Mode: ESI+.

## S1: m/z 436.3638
strong (>30%): 117.0548 [C5H9O3+]
medium (5-30%): 85.1014 [C6H13+] 89.0599 163.0968 [C7H15O4+] 223.1181 [C9H19O6+]
weak (<5%): 87.0443 [C4H7O2+]
Annotation: Likely formula C23H46O6 ([M+NH4]+, ion C23H50NO6+). It comes off at 11.6 min.
Candidates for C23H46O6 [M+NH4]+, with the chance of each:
- CCCCCCCCCCCCCCOCCOCCOCCOCC(=O)OC (in silico): 0.20
- none of these: 0.80

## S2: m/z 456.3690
strong (>30%): 89.0598 121.0649 [C8H9O+] 165.0912 [C10H13O2+] 271.1540 [C14H23O5+]
medium (5-30%): 85.1014 [C6H13+] 93.0701 [C7H9+] 133.0860 147.0805 [C10H11O+] 177.1125 209.1175 [C12H17O3+]
weak (<5%): 183.1024 [C10H15O3+] 439.3422 [C26H47O5+ loss of NH3]
Annotation: Likely formula C26H46O5 ([M+NH4]+, ion C26H50NO5+). It comes off at 11.2 min.

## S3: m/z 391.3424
strong (>30%): 89.0599 133.0860
medium (5-30%): 85.1014 [C6H13+] 107.0703 [C4H11O3+] 151.0967 [C6H15O4+] 177.1123 195.1229 [C8H19O5+]
Annotation: Composition C22H47O5+; not identified further. Likely class: Organooxygen compounds. It comes off at 11.3 min.

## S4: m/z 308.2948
strong (>30%): 308.2948 [C20H38NO+ precursor]
medium (5-30%): 81.0702 [C6H9+] 83.0858 [C6H11+] 95.0857 [C7H11+] 97.1013 [C7H13+] 109.1014 [C8H13+] 114.0915 [C6H12NO+] 128.1071 [C7H14NO+] 142.1230 [C8H16NO+] 156.1387 [C9H18NO+]
weak (<5%): 123.1171 [C9H15+] 133.1013 [C10H13+] 170.1541 [C10H20NO+] 245.2265 [C18H29+ loss of C2H9NO]
Annotation: Likely formula C20H37NO ([M+H]+, ion C20H38NO+). Likely class: Fatty Acyls. It comes off at 11.4 min.

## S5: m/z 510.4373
strong (>30%): 89.0599 133.0861
medium (5-30%): 85.1014 [C6H13+] 97.1012 [C7H13+] 161.0817 [C7H13O4+] 177.1126 283.1750 [C12H27O7+] 299.2942 493.4108 [C27H57O7+ loss of NH3]
weak (<5%): 83.0858 [C6H11+]
Annotation: Likely formula C27H56O7 ([M+NH4]+, ion C27H60NO7+). It comes off at 11.6 min.
Candidates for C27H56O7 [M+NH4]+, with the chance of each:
- CCCCCCCCCCCCCCCOCCOCCOCCOCCOCCOCCO: 0.50
- none of these: 0.50

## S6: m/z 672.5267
strong (>30%): 89.0599 [C4H9O2+] 133.0861 [C6H13O3+]
medium (5-30%): 85.1013 [C6H13+] 87.0443 [C4H7O2+] 97.1013 [C7H13+] 117.0909 [C6H13O2+] 177.1128 [C8H17O4+]
weak (<5%): 111.1168 [C8H15+] 285.2787 [C18H37O2+]
Annotation: Likely formula C34H70O11 ([M+NH4]+, ion C34H74NO11+). Likely class: Organooxygen compounds. It comes off at 11.3 min.
Candidates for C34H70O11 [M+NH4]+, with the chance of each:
- CCCCCCCCCCCCCCOCCOCCOCCOCCOCCOCCOCCOCCOCCOCCO: 0.50
- none of these: 0.50

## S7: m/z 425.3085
strong (>30%): 393.2837 [C24H41O2S+ loss of CH4O] 425.3083 [C25H45O3S+ precursor]
medium (5-30%): 81.0701 [C6H9+] 93.0703 [C7H9+] 95.0857 [C7H11+] 107.0858 [C8H11+] 109.1013 [C8H13+] 119.0858 [C9H11+] 121.1015 [C9H13+] 149.1334 [C11H17+] 153.0913 [C9H13O2+] 209.1546 [C13H21O2+] 365.2892 [C23H41OS+ loss of C2H4O2] 407.2968 [C25H43O2S+ loss of H2O]
Annotation: Precursor ion composition C25H45O3S+; no structure assigned. It comes off at 11.5 min.

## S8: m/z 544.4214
strong (>30%): 89.0599 121.0649 [C8H9O+] 133.0860 165.0912 [C10H13O2+] 359.2070 [C18H31O7+]
medium (5-30%): 85.1014 [C6H13+] 87.0443 [C4H7O2+] 93.0700 [C7H9+] 147.0806 [C10H11O+] 177.1126 209.1175 [C12H17O3+] 289.2524 [C20H33O+] 333.2792 527.3963 [C30H55O7+ loss of NH3]
Annotation: Likely formula C30H54O7 ([M+NH4]+, ion C30H58NO7+). Likely class: Benzene and substituted derivatives. It comes off at 11.2 min.

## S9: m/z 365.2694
strong (>30%): 133.1015 [C10H13+] 165.1279 [C11H17O+] 245.2269 [C18H29+] 255.2112 [C19H27+]
medium (5-30%): 105.0701 [C8H9+] 107.0857 [C8H11+] 171.1171 [C13H15+] 177.0915 [C11H13O2+] 243.2113 [C18H27+] 273.2217 [C19H29O+ loss of C3H8O3] 303.2325 [C20H31O2+ loss of C2H6O2] 315.2328 [C21H31O2+ loss of CH6O2] 324.2448 333.1853
Annotation: Composition C22H37O4+; not identified further. It comes off at 11.0 min.

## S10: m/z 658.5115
strong (>30%): 89.0600 [C4H9O2+] 133.0862 [C6H13O3+]
medium (5-30%): 85.1015 [C6H13+] 87.0443 [C4H7O2+] 117.0912 [C6H13O2+] 177.1127 [C8H17O4+] 227.2011
weak (<5%): 221.1387 [C10H21O5+] 271.2635 [C17H35O2+] 641.4846 [C33H69O11+ loss of NH3]
Annotation: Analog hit: Polidocanol | CCCCCCCCCCCCOCCOCCOCCOCCOCCOCCOCCOCCOCCO | [M+NH4]+ | delta +58.0419 | +C3H6O. Likely C33H68O11, observed as [M+NH4]+. The link is tentative. It comes off at 11.0 min.

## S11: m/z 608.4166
strong (>30%): 81.0701 [C6H9+] 83.0858 [C6H11+] 95.0857 [C7H11+] 109.1013 [C8H13+] 121.1013 [C9H13+] 155.1068 [C9H15O2+] 183.1746 [C12H23O+] 275.2371 [C19H31O+] 293.2477 [C19H33O2+] 316.1758 [C15H26NO6+] 362.3055 [C23H40NO2+] 608.4166 [C34H58NO8+ precursor]
medium (5-30%): 107.0857 [C8H11+] 165.1641 [C12H21+]
Annotation: Composition C34H58NO8+; not identified further. It comes off at 11.7 min.

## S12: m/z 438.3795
strong (>30%): 89.0599 133.0862 239.1493 [C10H23O6+] 421.3531 [C23H49O6+ loss of NH3]
medium (5-30%): 85.1014 [C6H13+] 151.0968 [C6H15O4+] 177.1125
weak (<5%): 195.1230 [C8H19O5+]
Annotation: Likely formula C23H48O6 ([M+NH4]+, ion C23H52NO6+). Likely class: Organooxygen compounds. It comes off at 10.9 min.
Candidates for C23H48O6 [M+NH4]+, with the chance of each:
- 2-[2-[2-[2-(2-tridecoxyethoxy)ethoxy]ethoxy]ethoxy]ethanol, CCCCCCCCCCCCCOCCOCCOCCOCCOCCO: 0.30
- none of these: 0.70

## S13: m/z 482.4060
strong (>30%): 89.0599 133.0862 283.1753 [C12H27O7+]
medium (5-30%): 85.1014 [C6H13+] 177.1125 465.3794 [C25H53O7+ loss of NH3]
weak (<5%): 111.1171 [C8H15+]
Annotation: Likely formula C25H52O7 ([M+NH4]+, ion C25H56NO7+). Likely class: Organooxygen compounds. It comes off at 10.9 min.
Candidates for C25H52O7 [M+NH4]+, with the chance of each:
- CCCCCCCCCCCCCOCCOCCOCCOCCOCCOCCO: 0.30
- CC(C)CCCCCCCCCCOCCOCCOCCOCCOCCOCCO: 0.09
- none of these: 0.61

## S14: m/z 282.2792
strong (>30%): 83.0857 [C6H11+] 95.0857 [C7H11+] 97.1013 [C7H13+] 247.2421 [C18H31+ loss of H2O + NH3] 265.2527 [C18H33O+ loss of NH3] 282.2787 [C18H36NO+ precursor]
medium (5-30%): 81.0702 [C6H9+] 100.0757 [C5H10NO+] 109.1016 [C8H13+] 111.1170 [C8H15+] 114.0915 [C6H12NO+] 121.1013 [C9H13+] 135.1170 [C10H15+] 149.1329 [C11H17+]
Annotation: Lipid FA 18:1 amide (C18H35NO, [M+H]+), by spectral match. Class: fatty acid amide. It comes off at 11.3 min.

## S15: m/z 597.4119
strong (>30%): 265.2165 [C17H29O2+] 316.1759 [C15H26NO6+] 334.2744 [C21H36NO2+] 580.3854 [C32H54NO8+ loss of NH3]
medium (5-30%): 81.0701 [C6H9+] 95.0857 [C7H11+] 121.1014 [C9H13+] 137.1327 [C10H17+] 155.1069 [C9H15O2+] 155.1433 [C10H19O+] 191.1796 [C14H23+] 219.2111 [C16H27+] 247.2061 [C17H27O+] 426.2495 [C22H36NO7+]
Annotation: Likely formula C32H53NO8 ([M+NH4]+, ion C32H57N2O8+). It comes off at 11.3 min.

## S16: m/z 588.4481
strong (>30%): 89.0599 121.0650 [C8H9O+] 133.0861 333.2792
medium (5-30%): 85.1015 [C6H13+] 87.0442 [C4H7O2+] 135.0810 [C9H11O+] 147.0811 [C10H11O+] 165.0914 [C10H13O2+] 177.1127 209.1176 [C12H17O3+] 289.2526 [C20H33O+] 403.2334 [C20H35O8+] 571.4226 [C32H59O8+ loss of NH3]
Annotation: Best ion formula, uncertain: C32H62NO8+. It comes off at 11.1 min.
Candidates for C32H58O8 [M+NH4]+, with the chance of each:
- CCCCCCCCCCCCc1ccc(OCCOCCOCCOCCOCCOCCOCCO)cc1: 0.40
- none of these: 0.60

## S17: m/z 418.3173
strong (>30%): 111.0443 [C6H7O2+] 115.0756 [C6H11O2+] 129.0549 [C6H9O3+] 143.0706 [C7H11O3+] 161.0813 [C7H13O4+]
medium (5-30%): 83.0495 [C5H7O+] 83.0859 [C6H11+] 97.0649 [C6H9O+] 101.0599 [C5H9O2+] 143.1073 [C8H15O2+] 147.0655 [C6H11O4+] 191.1799 [C14H23+] 209.1902 [C14H25O+] 241.2171 [C15H29O2+]
Annotation: Likely formula C22H40O6 ([M+NH4]+, ion C22H44NO6+). Likely class: Fatty Acyls. It comes off at 11.1 min.

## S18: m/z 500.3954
strong (>30%): 89.0599 121.0650 [C8H9O+] 133.0861 165.0913 [C10H13O2+] 315.1805 [C16H27O6+]
medium (5-30%): 85.1014 [C6H13+] 87.0444 [C4H7O2+] 93.0701 [C7H9+] 147.0807 [C10H11O+] 177.1126 209.1176 [C12H17O3+] 289.2524 333.2792 483.3686 [C28H51O6+ loss of NH3]
Annotation: Composition C28H54NO6+; not identified further. Likely class: Benzene and substituted derivatives. It comes off at 11.1 min.

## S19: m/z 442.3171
strong (>30%): 117.0548 [C5H9O3+]
medium (5-30%): 85.1014 [C6H13+] 87.0443 [C4H7O2+] 121.0650 [C8H9O+] 165.0914 [C10H13O2+] 291.2321 [C19H31O2+] 299.1490 [C15H23O6+]
weak (<5%): 247.2060 [C17H27O+]
Annotation: Likely formula C24H40O6 ([M+NH4]+, ion C24H44NO6+). Likely class: Phenol ethers. It comes off at 11.0 min.
Candidates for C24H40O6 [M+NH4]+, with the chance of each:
- CCCCCCCCCc1ccc(OCCOCCOCCOCC(=O)OC)cc1: 0.43
- CCCCCCC(C)(C)c1ccc(OCCOCCOCCOCC(=O)OC)cc1 (in silico): 0.04
- none of these: 0.53

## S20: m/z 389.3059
strong (>30%): 357.2797 [C24H37O2+ loss of CH4O]
medium (5-30%): 81.0702 [C6H9+] 93.0700 [C7H9+] 95.0856 [C7H11+] 107.0857 [C8H11+] 109.1015 [C8H13+] 119.0858 [C9H11+] 121.1013 [C9H13+] 133.1014 [C10H13+] 147.1170 [C11H15+] 159.1177 [C12H15+] 161.1328 [C12H17+] 329.2842 339.2697 [C24H35O+ loss of CH6O2]
Annotation: Level 3: related to the [M+H-H2O]+ ion of Deoxycholic acid, CC(CCC(=O)O)C1CCC2C3CCC4CC(O)CCC4(C)C3CC(O)C12C, with +CH2 (+14.0157 Da). Ion formula C25H41O3+. The scaffold is a hypothesis. It comes off at 11.5 min.

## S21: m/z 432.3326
strong (>30%): 97.1014 [C7H13+] 101.0599 [C5H9O2+] 111.0443 [C6H7O2+] 125.0963 [C8H13O+] 129.0547 [C6H9O3+] 147.0654 [C6H11O4+] 157.1226 [C9H17O2+]
medium (5-30%): 83.0858 [C6H11+] 95.0857 [C7H11+] 143.0705 [C7H11O3+] 143.1067 [C8H15O2+] 161.0815 [C7H13O4+] 161.1328 [C12H17+] 179.1431 [C12H19O+]
Annotation: Likely formula C23H42O6 ([M+NH4]+, ion C23H46NO6+). Likely class: Fatty Acyls. It comes off at 11.2 min.

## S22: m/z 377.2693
strong (>30%): 261.1852 [C17H25O2+]
medium (5-30%): 85.0650 [C5H9O+]
Annotation: Composition C23H37O4+; not identified further. It comes off at 11.4 min.

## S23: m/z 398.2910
strong (>30%): 117.0548 [C5H9O3+] 255.1231 [C13H19O5+]
medium (5-30%): 85.1014 [C6H13+] 121.0650 [C8H9O+] 133.0651 [C9H9O+] 149.0964 [C10H13O+] 177.0914 [C11H13O2+]
Annotation: Composition C22H40NO5+; not identified further. Likely class: Phenol ethers. It comes off at 11.0 min.

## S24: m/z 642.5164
strong (>30%): 89.0599 [C4H9O2+] 133.0860 [C6H13O3+]
medium (5-30%): 81.0704 [C6H9+] 85.1012 [C6H13+] 93.0700 [C7H9+] 95.0853 [C7H11+] 97.1012 [C7H13+] 111.1168 [C8H15+] 119.0855 [C9H11+] 121.1011 [C9H13+] 143.0850 [C11H11+] 177.1125 [C8H17O4+] 281.1898 [C20H25O+] 526.2889
Annotation: Likely formula C33H68O10 ([M+NH4]+, ion C33H72NO10+). Likely class: Organooxygen compounds. It comes off at 11.5 min.
Candidates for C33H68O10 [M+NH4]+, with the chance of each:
- CCCCCCCCCCCCCCCOCCOCCOCCOCCOCCOCCOCCOCCOCCO: 0.48
- none of these: 0.52

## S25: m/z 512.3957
strong (>30%): 170.1179 [C9H16NO2+] 186.1492 [C10H20NO2+] 279.2321 [C18H31O2+]
medium (5-30%): 107.0857 [C8H11+] 109.1014 [C8H13+] 125.0963 [C8H13O+] 128.1436 [C8H18N+] 142.1593 [C9H20N+] 154.1229 [C9H16NO+] 169.1226 [C10H17O2+] 202.1440 [C10H20NO3+] 311.2582 [C19H35O3+] 370.2595 [C20H36NO5+] 512.3925 [C29H54NO6+ precursor]
Annotation: Composition C29H54NO6+; not identified further. It comes off at 10.8 min.

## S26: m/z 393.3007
strong (>30%): 361.2743 [C23H37O3+ loss of CH4O]
medium (5-30%): 81.0702 [C6H9+] 93.0700 [C7H9+] 101.0963 [C6H13O+] 107.0856 [C8H11+] 135.0806 [C9H11O+] 147.1170 [C11H15+] 177.1276 [C12H17O+]
weak (<5%): 95.0856 [C7H11+] 109.0650 [C7H9O+] 121.1013 [C9H13+] 165.1276 [C11H17O+] 209.1539 [C13H21O2+] 329.2480 [C22H33O2+ loss of C2H8O2]
Annotation: Composition C24H41O4+; not identified further. It comes off at 11.4 min.

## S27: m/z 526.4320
strong (>30%): 89.0599 133.0862
medium (5-30%): 85.1014 [C6H13+] 177.1125 227.2012 [C14H27O2+] 327.2017 [C14H31O8+] 509.4058 [C27H57O8+ loss of NH3]
weak (<5%): 111.1171 [C8H15+] 117.0913 [C6H13O2+] 283.1756 [C12H27O7+] 315.2893 447.3472
Annotation: Likely formula C27H56O8 ([M+NH4]+, ion C27H60NO8+). It comes off at 10.8 min.
Candidates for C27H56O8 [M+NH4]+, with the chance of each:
- CCCCCCCCCCCCCOCCOCCOCCOCCOCCOCCOCCO: 0.19
- CCCCCCCCCCCC(C)OCCOCCOCCOCCOCCOCCOCCO (in silico): 0.10
- none of these: 0.71

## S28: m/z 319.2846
strong (>30%): 89.0599
medium (5-30%): 85.1014 [C6H13+] 133.0861 151.0968 [C6H15O4+]
weak (<5%): 107.0705 [C4H11O3+]
Annotation: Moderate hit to Triethylene Glycol Monododecyl Ether, CCCCCCCCCCCCOCCOCCOCCO; C18H38O4 as [M+H]+. The formula is firmer than the structure. Branching and double-bond position are not determined by this spectrum. It comes off at 10.9 min.

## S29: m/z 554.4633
strong (>30%): 89.0599 133.0861
medium (5-30%): 83.0858 [C6H11+] 85.1014 [C6H13+] 97.1014 [C7H13+] 143.0706 [C7H11O3+] 161.0813 [C7H13O4+] 177.1124 327.2016 [C14H31O8+] 537.4359 [C29H61O8+ loss of NH3]
weak (<5%): 111.1173 [C8H15+] 299.2951 [C19H39O2+]
Annotation: Likely formula C29H60O8 ([M+NH4]+, ion C29H64NO8+). Likely class: Organooxygen compounds. It comes off at 11.6 min.
Candidates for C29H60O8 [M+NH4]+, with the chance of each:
- CCCCCCCCCCCCCCCOCCOCCOCCOCCOCCOCCOCCO: 0.48
- none of these: 0.52

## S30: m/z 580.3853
strong (>30%): 81.0701 [C6H9+] 95.0856 [C7H11+] 137.1328 [C10H17+] 155.1069 [C9H15O2+] 155.1432 [C10H19O+] 247.2059 [C17H27O+] 265.2164 [C17H29O2+] 316.1758 [C15H26NO6+] 334.2744 [C21H36NO2+] 580.3853 [C32H54NO8+ precursor]
medium (5-30%): 109.1013 [C8H13+] 121.1014 [C9H13+] 191.1797 [C14H23+] 219.2114 [C16H27+]
Annotation: Composition C32H54NO8+; not identified further. It comes off at 11.3 min.

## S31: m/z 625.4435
strong (>30%): 316.1756 [C15H26NO6+] 608.4164 [C34H58NO8+ loss of NH3]
medium (5-30%): 81.0701 [C6H9+] 83.0856 [C6H11+] 95.0856 [C7H11+] 109.1013 [C8H13+] 155.1069 [C9H15O2+] 165.1637 [C12H21+] 183.1745 [C12H23O+] 219.2112 [C16H27+] 275.2370 [C19H31O+] 293.2471 [C19H33O2+] 362.3062 [C23H40NO2+] 426.2498 [C22H36NO7+]
Annotation: Likely formula C34H57NO8 ([M+NH4]+, ion C34H61N2O8+). It comes off at 11.7 min.

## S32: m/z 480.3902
strong (>30%): 117.0547 [C5H9O3+]
medium (5-30%): 85.1013 [C6H13+] 89.0598 103.0755 [C5H11O2+] 133.0861 161.0811 [C7H13O4+] 267.1440 [C11H23O7+]
Annotation: Likely formula C25H50O7 ([M+NH4]+, ion C25H54NO7+). It comes off at 11.5 min.
Candidates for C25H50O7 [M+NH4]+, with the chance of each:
- CCCCCCCCCCCCCCOCCOCCOCCOCCOCC(=O)OC (in silico): 0.22
- none of these: 0.78

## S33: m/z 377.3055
strong (>30%): 345.2794 [C23H37O2+ loss of CH4O]
medium (5-30%): 95.0857 [C7H11+] 107.0857 [C8H11+] 133.1014 [C10H13+] 175.1484 [C13H19+] 191.1432 [C13H19O+] 317.2837 [C22H37O+ loss of C2H4O2] 345.2418
weak (<5%): 81.0702 [C6H9+] 119.0856 [C9H11+] 121.1014 [C9H13+] 147.1170 [C11H15+]
Annotation: Composition C24H41O3+; not identified further. It comes off at 11.5 min.

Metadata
Source given for the study: environmental samples
Mass spectrometer: Q Exactive
Sample: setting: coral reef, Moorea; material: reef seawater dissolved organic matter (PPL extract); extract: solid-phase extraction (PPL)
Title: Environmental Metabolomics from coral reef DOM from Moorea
